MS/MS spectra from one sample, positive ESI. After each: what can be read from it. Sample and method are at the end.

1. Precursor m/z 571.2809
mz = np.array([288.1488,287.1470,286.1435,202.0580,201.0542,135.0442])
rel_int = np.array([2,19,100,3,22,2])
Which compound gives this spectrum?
Ion formula C34H39N2O6+; adduct and structure open. Class: Benzodioxoles. RT = 6.0 min.
Peaks: 286.1435 C17H20NO3+; 201.0542 C12H9O3+

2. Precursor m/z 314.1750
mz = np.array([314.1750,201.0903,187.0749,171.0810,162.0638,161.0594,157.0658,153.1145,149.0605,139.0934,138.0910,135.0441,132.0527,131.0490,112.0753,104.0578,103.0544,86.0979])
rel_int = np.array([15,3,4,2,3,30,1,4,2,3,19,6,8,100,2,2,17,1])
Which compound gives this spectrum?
Ion formula C19H24NO3+; adduct and structure open. Class: Benzodioxoles. RT = 6.5 min.
Peaks: 314.1750 precursor; 187.0749 C12H11O2+ (C7H13NO lost); 161.0594 C10H9O2+ (C9H15NO lost); 138.0910 C8H12NO+ (C11H12O2 lost); 135.0441 C8H7O2+ (C11H17NO lost); 131.0490 C9H7O+ (C10H17NO2 lost); 103.0544 C8H7+

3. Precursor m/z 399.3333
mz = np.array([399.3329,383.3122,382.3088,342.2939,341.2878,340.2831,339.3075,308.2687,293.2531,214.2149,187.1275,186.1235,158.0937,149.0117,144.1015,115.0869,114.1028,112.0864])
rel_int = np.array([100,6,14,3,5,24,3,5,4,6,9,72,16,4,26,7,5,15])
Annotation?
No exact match. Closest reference: a known compound, CCCCCCCCCCCCC(=O)NC(CCCN=C(N)N)C(=O)O ([M+H]+ 371.3017), shifted by +28.0313 (+C2H4). So [M+H]+ of C21H42N4O3. Treat the relationship as a lead only. RT = 6.5 min.
Peaks: 399.3329 precursor; 308.2687 C18H34N3O+ (C3H9NO2 lost); 186.1235 C8H16N3O2+; 144.1015 C7H14NO2+; 115.0869 C5H11N2O+; 114.1028 C5H12N3+; 112.0864 C5H10N3+

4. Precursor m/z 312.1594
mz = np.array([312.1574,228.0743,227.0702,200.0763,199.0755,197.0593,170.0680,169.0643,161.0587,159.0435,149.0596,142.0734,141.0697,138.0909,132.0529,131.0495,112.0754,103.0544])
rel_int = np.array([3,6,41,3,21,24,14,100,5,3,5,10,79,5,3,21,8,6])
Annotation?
Ion formula C19H22NO3+; adduct and structure open. Class: Benzodioxoles. RT = 6.6 min.
Peaks: 312.1574 precursor; 227.0702 C14H11O3+ (C5H11N lost); 199.0755 C13H11O2+ (C6H11NO lost); 197.0593 C13H9O2+ (C6H13NO lost); 169.0643 C12H9O+ (C7H13NO2 lost); 149.0596 C9H9O2+ (C10H13NO lost); 141.0697 C11H9+ (C8H13NO3 lost); 138.0909 C8H12NO+ (C11H10O2 lost); 131.0495 C9H7O+ (C10H15NO2 lost); 112.0754 C6H10NO+; 103.0544 C8H7+

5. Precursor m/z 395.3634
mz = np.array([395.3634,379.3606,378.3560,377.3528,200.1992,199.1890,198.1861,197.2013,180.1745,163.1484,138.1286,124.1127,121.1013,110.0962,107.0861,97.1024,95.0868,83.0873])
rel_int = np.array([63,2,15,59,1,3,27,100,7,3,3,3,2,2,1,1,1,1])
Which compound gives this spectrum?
Ion formula probably C24H47N2O2+. RT = 6.7 min.
Peaks: 395.3634 precursor; 377.3528 C24H45N2O+ (H2O lost); 198.1861 C12H24NO+ (C12H23NO lost); 197.2013 C12H25N2+ (C12H22O2 lost); 180.1745 C12H22N+

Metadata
Source given for the study: food metagenome
Instrument: maXis
Study design: Untargeted LC-MS/MS foodomics survey of many different foods (plants, meats, fish, teas, nuts) extracted with ethanol. Each sample is a different food item, so the design is a catalogue of food types rather than an intervention.
Preparation in this study: Global FoodOmics ethanol extraction; C18 reversed-phase UHPLC; Bruker maXis Impact QTOF, positive polarity data-dependent LC-MS/MS.
Setting: food
Material: roast beef
Food type: Beef_sliced_prepackaged_or_deli_luncheon_meat
Extract: ethanol
Method: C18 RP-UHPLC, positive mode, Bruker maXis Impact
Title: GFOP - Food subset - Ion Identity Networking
